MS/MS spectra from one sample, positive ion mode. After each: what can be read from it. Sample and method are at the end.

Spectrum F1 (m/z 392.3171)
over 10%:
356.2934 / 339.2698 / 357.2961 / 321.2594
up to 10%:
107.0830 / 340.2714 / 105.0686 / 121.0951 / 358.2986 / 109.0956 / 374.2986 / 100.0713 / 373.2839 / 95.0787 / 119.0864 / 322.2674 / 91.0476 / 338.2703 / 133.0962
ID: Likely formula C24H41NO3 ([M+H]+, ion C24H42NO3+). Class: Steroids and steroid derivatives. Confidence 0.98. RT = 17.1 min.
Structure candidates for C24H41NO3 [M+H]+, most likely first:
- CC(CCC(N)=O)C1CCC2C3CCC4CC(O)CCC4(C)C3CC(O)C12C: 12%
- CC(CCC(N)=O)C1CCC2C3C(O)CC4CC(O)CCC4(C)C3CCC12C: 11%
- CC(CCC(N)=O)C1CCC2C3CC(O)C4CC(O)CCC4(C)C3CCC12C (in silico): 4%
- something else: 73%
Peak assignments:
- 105.0686 C8H9+
- 321.2594 C24H33+
- 339.2698 C24H35O+
- 356.2934 C24H38NO+

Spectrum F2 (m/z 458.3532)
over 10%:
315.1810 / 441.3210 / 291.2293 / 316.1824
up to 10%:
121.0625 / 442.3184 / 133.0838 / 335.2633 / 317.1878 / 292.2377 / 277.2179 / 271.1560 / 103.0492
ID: Likely formula C25H44O6 ([M+NH4]+, ion C25H48NO6+). Confidence 0.93. RT = 25.6 min.
Structure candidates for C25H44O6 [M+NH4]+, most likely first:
- CCCCCCC(C)(C)c1ccc(OCCOCCOCCOCCOCCO)cc1: 26%
- CCCCCCCCCc1ccc(OCCOCCOCCOCCOCCO)cc1: 11%
- CCCCCC(C)(CC)c1ccc(OCCOCCOCCOCCOCCO)cc1: 4%
- something else: 59%
Peak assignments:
- 315.1810 C16H27O6+
- 441.3210 C25H45O6+
- 442.3184 C24H44NO6+

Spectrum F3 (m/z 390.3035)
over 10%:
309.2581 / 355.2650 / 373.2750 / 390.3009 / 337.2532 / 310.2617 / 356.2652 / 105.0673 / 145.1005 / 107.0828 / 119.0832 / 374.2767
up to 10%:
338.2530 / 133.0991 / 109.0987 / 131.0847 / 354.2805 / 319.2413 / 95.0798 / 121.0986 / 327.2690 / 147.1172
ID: Composition C24H40NO3+; not identified further. Class: Steroids and steroid derivatives. Confidence 0.99. RT = 16.1 min.
Peak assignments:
- 131.0847 C10H11+
- 145.1005 C11H13+
- 147.1172 C11H15+
- 309.2581 C23H33+
- 319.2413 C24H31+
- 327.2690 C23H35O+
- 337.2532 C24H33O+
- 354.2805 C24H36NO+
- 355.2650 C24H35O2+
- 373.2750 C24H37O3+
- 390.3009 precursor

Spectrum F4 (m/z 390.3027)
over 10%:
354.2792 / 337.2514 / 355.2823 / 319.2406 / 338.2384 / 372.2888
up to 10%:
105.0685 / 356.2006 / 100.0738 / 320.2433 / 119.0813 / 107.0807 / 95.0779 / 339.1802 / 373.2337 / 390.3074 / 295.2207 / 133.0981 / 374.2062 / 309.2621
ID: Composition C24H40NO3+; not identified further. Class: Steroids and steroid derivatives. Confidence 0.99. RT = 14.4 min.
Structure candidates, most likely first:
- CC(CCC(N)=O)C1CCC2C3C(O)CC4CC(O)CCC4(C)C3CC(O)C12C as [M+H-H2O]+: 23%
- CC(CCC(N)=O)C1CCC2C3C(=O)CC4CC(O)CCC4(C)C3CCC12C as [M+H]+: 13%
- CC(CCC(N)=O)C1CCC2C3C=CC4CC(O)CCC4(C)C3CC(O)C12C as [M+H]+ (in silico): 4%
- something else: 60%
Peak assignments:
- 105.0685 C8H9+
- 319.2406 C24H31+
- 337.2514 C24H33O+
- 354.2792 C24H36NO+
- 372.2888 C24H38NO2+

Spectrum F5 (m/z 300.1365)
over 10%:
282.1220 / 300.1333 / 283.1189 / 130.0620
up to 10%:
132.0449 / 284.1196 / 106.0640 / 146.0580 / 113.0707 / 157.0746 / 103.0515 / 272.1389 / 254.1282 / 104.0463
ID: Likely formula C16H17N3O3 ([M+H]+, ion C16H18N3O3+). Confidence 0.97. RT = 7.5 min.
Structure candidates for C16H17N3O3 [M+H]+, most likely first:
- O=C1C2CC3(O)c4ccccc4NC3N2C(=O)C2CCCN12: 48%
- something else: 52%
Peak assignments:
- 130.0620 C4H8N3O2+
- 132.0449 C8H6NO+
- 282.1220 C16H16N3O2+
- 300.1333 precursor

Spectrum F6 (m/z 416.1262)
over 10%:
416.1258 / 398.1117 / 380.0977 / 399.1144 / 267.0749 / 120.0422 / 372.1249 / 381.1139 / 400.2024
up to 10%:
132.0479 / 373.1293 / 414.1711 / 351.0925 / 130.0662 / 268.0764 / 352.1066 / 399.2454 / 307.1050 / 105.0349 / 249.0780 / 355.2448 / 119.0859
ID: Level 4: C18H20F3N3O3S | [M+H]+. RT = 15.1 min.
Peak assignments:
- 132.0479 C5H10NOS+
- 351.0925 C17H14F3N2O3+
- 398.1117 C18H19F3N3O2S+
- 416.1258 precursor

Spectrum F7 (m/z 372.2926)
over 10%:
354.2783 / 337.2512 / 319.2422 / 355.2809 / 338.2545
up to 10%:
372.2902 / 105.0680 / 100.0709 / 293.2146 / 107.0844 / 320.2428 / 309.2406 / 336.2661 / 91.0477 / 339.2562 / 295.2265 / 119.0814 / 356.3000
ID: Composition C24H38NO2+; not identified further. Class: Steroids and steroid derivatives. Confidence 0.97. RT = 14.4 min.
Structure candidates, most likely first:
- CC(CCC(N)=O)C1CCC2C3C(O)CC4CC(O)CCC4(C)C3CC(O)C12C as [M+H-2H2O]+: 15%
- CC(CCC(N)=O)C1CCC2=C3CCC4CC(O)CCC4(C)C3CC(O)C21C as [M+H-H2O]+: 15%
- CC(CCC(N)=O)C1CCC2C3C(=O)CC4CC(O)CCC4(C)C3CCC12C as [M+H-H2O]+: 7%
- something else: 63%
Peak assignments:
- 107.0844 C8H11+
- 319.2422 C24H31+
- 337.2512 C24H33O+
- 354.2783 C24H36NO+
- 372.2902 precursor

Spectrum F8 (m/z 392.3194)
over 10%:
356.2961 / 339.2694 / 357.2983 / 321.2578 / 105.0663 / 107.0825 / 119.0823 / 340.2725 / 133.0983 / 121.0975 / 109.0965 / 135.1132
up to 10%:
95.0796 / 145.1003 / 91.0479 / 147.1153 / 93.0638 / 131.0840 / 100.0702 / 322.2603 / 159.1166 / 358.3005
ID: Likely formula C24H41NO3 ([M+H]+, ion C24H42NO3+). Class: Steroids and steroid derivatives. Confidence 0.97. RT = 17.6 min.
Structure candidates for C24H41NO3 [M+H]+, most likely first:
- CC(CCC(N)=O)C1CCC2C3CCC4CC(O)CCC4(C)C3CC(O)C12C: 14%
- CC(CCC(N)=O)C1CCC2C3C(O)CC4CC(O)CCC4(C)C3CCC12C: 11%
- CC(CCC(N)=O)C1CCC2C3CC(O)C4CC(O)CCC4(C)C3CCC12C (in silico): 4%
- something else: 71%
Peak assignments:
- 131.0840 C10H11+
- 145.1003 C11H13+
- 147.1153 C11H15+
- 159.1166 C12H15+
- 321.2578 C24H33+
- 339.2694 C24H35O+
- 356.2961 C24H38NO+

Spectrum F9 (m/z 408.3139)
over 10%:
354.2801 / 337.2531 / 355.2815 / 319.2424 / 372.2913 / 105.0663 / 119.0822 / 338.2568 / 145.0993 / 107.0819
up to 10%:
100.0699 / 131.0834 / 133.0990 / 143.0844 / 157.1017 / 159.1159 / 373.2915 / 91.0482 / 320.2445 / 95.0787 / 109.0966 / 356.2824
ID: Likely formula C24H41NO4 ([M+H]+, ion C24H42NO4+). Class: Steroids and steroid derivatives. Confidence 0.98. RT = 14.4 min.
Structure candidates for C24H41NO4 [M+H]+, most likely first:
- CC(CCC(N)=O)C1CCC2C3C(O)CC4CC(O)CCC4(C)C3CC(O)C12C: 17%
- CC(CCC(N)=O)C1CCC2C3C(O)C(O)C4CC(O)CCC4(C)C3CCC12C (in silico): 3%
- something else: 80%
Peak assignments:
- 143.0844 C11H11+
- 157.1017 C12H13+
- 159.1159 C12H15+
- 319.2424 C24H31+
- 337.2531 C24H33O+
- 354.2801 C24H36NO+
- 372.2913 C24H38NO2+

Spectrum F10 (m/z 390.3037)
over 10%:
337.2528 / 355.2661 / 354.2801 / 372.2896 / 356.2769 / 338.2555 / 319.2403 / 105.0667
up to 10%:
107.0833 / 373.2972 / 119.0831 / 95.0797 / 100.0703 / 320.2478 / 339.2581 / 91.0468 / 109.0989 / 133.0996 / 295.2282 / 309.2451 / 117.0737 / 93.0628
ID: Composition C24H40NO3+; not identified further. This ion alone may not settle the call. Confidence 0.93. RT = 15.7 min.
Peak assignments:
- 133.0996 C10H13+
- 319.2403 C24H31+
- 337.2528 C24H33O+
- 354.2801 C24H36NO+
- 355.2661 C24H35O2+
- 372.2896 C24H38NO2+

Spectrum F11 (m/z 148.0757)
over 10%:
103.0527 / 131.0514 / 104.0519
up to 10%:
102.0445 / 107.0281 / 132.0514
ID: Composition C9H10NO+; not identified further. Confidence 0.96. RT = 9.6 min.
Peak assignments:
- 103.0527 C8H7+

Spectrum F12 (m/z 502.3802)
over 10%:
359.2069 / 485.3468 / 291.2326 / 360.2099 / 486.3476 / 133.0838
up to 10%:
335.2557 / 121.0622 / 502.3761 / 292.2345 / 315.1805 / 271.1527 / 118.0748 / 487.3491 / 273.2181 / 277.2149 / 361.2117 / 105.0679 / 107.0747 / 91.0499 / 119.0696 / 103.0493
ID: Likely formula C27H48O7 ([M+NH4]+, ion C27H52NO7+). Confidence 0.95. RT = 25.5 min.
Structure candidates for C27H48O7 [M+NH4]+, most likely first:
- CCCCCCC(C)(C)c1ccc(OCCOCCOCCOCCOCCOCCO)cc1: 16%
- CCCCCCCCCc1ccc(OCCOCCOCCOCCOCCOCCO)cc1: 4%
- something else: 80%
Peak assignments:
- 271.1527 C14H23O5+
- 315.1805 C16H27O6+
- 359.2069 C18H31O7+
- 485.3468 C27H49O7+
- 502.3761 precursor

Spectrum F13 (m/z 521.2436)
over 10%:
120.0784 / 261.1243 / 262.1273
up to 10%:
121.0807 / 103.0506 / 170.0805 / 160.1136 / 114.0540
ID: Composition C28H33N4O6+; not identified further. Class: Carboxylic acids and derivatives. Confidence 0.98. RT = 6.8 min.
Peak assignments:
- 103.0506 C3H7N2O2+
- 261.1243 C14H17N2O3+

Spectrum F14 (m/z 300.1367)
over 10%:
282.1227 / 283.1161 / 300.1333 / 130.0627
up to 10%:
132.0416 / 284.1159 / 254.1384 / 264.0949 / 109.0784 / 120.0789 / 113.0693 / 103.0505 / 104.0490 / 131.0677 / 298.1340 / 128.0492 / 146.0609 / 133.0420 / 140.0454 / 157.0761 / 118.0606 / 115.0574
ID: Likely formula C16H17N3O3 ([M+H]+, ion C16H18N3O3+). Confidence 0.95. RT = 7.4 min.
Structure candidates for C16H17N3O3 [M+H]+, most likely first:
- O=C1C2CC3(O)c4ccccc4NC3N2C(=O)C2CCCN12: 48%
- something else: 52%
Peak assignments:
- 132.0416 C3H6N3O3+
- 282.1227 C16H16N3O2+
- 300.1333 precursor

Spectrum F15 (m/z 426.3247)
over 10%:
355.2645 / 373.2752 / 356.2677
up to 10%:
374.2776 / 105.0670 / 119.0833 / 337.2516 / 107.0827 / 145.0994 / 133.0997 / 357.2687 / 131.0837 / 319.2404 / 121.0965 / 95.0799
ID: [M+NH4]+, C24H40O5, CC(CCC(=O)O)C1CCC2C3C(O)CC4CC(O)CCC4(C)C3CC(O)C12C, cholic acid [level 2]. Compound class: Steroids and steroid derivatives. RT = 16.5 min.
Peak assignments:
- 133.0997 C10H13+
- 337.2516 C24H33O+
- 355.2645 C24H35O2+
- 373.2752 C24H37O3+

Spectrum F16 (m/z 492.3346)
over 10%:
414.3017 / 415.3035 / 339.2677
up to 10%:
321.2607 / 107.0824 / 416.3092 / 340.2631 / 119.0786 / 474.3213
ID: Likely formula C28H45NO6 ([M+H]+, ion C28H46NO6+). Class: Steroids and steroid derivatives. Confidence 0.98. RT = 20.8 min.
Structure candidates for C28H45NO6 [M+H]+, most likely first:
- CC(=O)OC1CCC2(C)C(CCC3C2CC(O)C2(C)C(C(C)CCC(=O)NCC(=O)O)CCC32)C1 (in silico): 9%
- CC(=O)OC1CCC2(C)C(C1)CC(O)C1C2CCC2(C)C(C(C)CCC(=O)NCC(=O)O)CCC12 (in silico): 3%
- something else: 88%
Peak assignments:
- 321.2607 C17H37O5+
- 339.2677 C24H35O+
- 414.3017 C26H40NO3+

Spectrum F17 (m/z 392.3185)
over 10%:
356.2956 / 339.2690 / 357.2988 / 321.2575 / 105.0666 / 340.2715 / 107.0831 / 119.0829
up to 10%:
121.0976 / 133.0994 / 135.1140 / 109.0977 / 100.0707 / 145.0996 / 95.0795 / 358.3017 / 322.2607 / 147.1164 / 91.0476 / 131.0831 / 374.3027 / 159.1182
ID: Likely formula C24H41NO3 ([M+H]+, ion C24H42NO3+). Class: Steroids and steroid derivatives. Confidence 0.98. RT = 17.6 min.
Structure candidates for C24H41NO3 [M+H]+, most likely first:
- CC(CCC(N)=O)C1CCC2C3CCC4CC(O)CCC4(C)C3CC(O)C12C: 15%
- CC(CCC(N)=O)C1CCC2C3C(O)CC4CC(O)CCC4(C)C3CCC12C: 11%
- CC(CCC(N)=O)C1CCC2C3CC(O)C4CC(O)CCC4(C)C3CCC12C (in silico): 4%
- something else: 70%
Peak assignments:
- 145.0996 C11H13+
- 147.1164 C11H15+
- 321.2575 C24H33+
- 339.2690 C24H35O+
- 356.2956 C24H38NO+

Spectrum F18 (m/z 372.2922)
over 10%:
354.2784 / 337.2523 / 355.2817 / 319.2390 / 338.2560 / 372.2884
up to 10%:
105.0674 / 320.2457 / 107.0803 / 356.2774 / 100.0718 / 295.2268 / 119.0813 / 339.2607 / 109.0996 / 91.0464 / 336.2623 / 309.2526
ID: Composition C24H38NO2+; not identified further. Class: Steroids and steroid derivatives. Confidence 0.97. RT = 14.4 min.
Structure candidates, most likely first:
- CC(CCC(N)=O)C1CCC2C3C(O)CC4CC(O)CCC4(C)C3CC(O)C12C as [M+H-2H2O]+: 15%
- CC(CCC(N)=O)C1CCC2=C3CCC4CC(O)CCC4(C)C3CC(O)C21C as [M+H-H2O]+: 15%
- CC(CCC(N)=O)C1CCC2C3C(=O)CC4CC(O)CCC4(C)C3CCC12C as [M+H-H2O]+: 7%
- something else: 63%
Peak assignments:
- 319.2390 C24H31+
- 337.2523 C24H33O+
- 354.2784 C24H36NO+
- 372.2884 precursor

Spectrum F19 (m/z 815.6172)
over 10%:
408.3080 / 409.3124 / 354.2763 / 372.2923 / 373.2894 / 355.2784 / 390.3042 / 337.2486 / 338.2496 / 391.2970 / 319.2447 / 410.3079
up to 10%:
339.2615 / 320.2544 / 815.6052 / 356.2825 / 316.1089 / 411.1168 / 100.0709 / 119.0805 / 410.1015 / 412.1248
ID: Composition C48H83N2O8+; not identified further. Confidence 0.92. RT = 11.9 min.
Structure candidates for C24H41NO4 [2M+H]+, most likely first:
- CC(CCC(N)=O)C1CCC2C3C(O)CC4CC(O)CCC4(C)C3CC(O)C12C: 30%
- something else: 70%
Peak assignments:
- 337.2486 C19H33N2O3+
- 338.2496 C23H32NO+
- 339.2615 C19H35N2O3+
- 372.2923 C24H38NO2+

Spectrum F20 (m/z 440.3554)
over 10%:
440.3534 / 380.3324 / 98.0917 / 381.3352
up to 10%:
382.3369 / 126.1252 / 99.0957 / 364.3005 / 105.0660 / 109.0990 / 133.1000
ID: Likely formula C29H45NO2 ([M+H]+, ion C29H46NO2+). Confidence 0.98. RT = 16.9 min.
Structure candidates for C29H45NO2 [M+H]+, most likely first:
- CC(=O)OC1CCC2(C)C(=CCC3C2CCC2(C)C3CC3C2C(C)C2CCC(C)CN23)C1: 10%
- CC(=O)OC1CC2C3CC=C4CC=CCC4(C)C3CCC2(C)C1C(C)C1CCC(C)CN1 (in silico): 3%
- something else: 87%
Peak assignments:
- 380.3324 C27H42N+
- 440.3534 precursor

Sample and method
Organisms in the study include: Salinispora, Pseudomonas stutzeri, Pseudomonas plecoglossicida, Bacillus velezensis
Acquired on: micrOTOF-Q II
Preparation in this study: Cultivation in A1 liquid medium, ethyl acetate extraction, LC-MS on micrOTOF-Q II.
Material: culture extract
Medium: A1 liquid medium
Extract: ethyl acetate
Dataset: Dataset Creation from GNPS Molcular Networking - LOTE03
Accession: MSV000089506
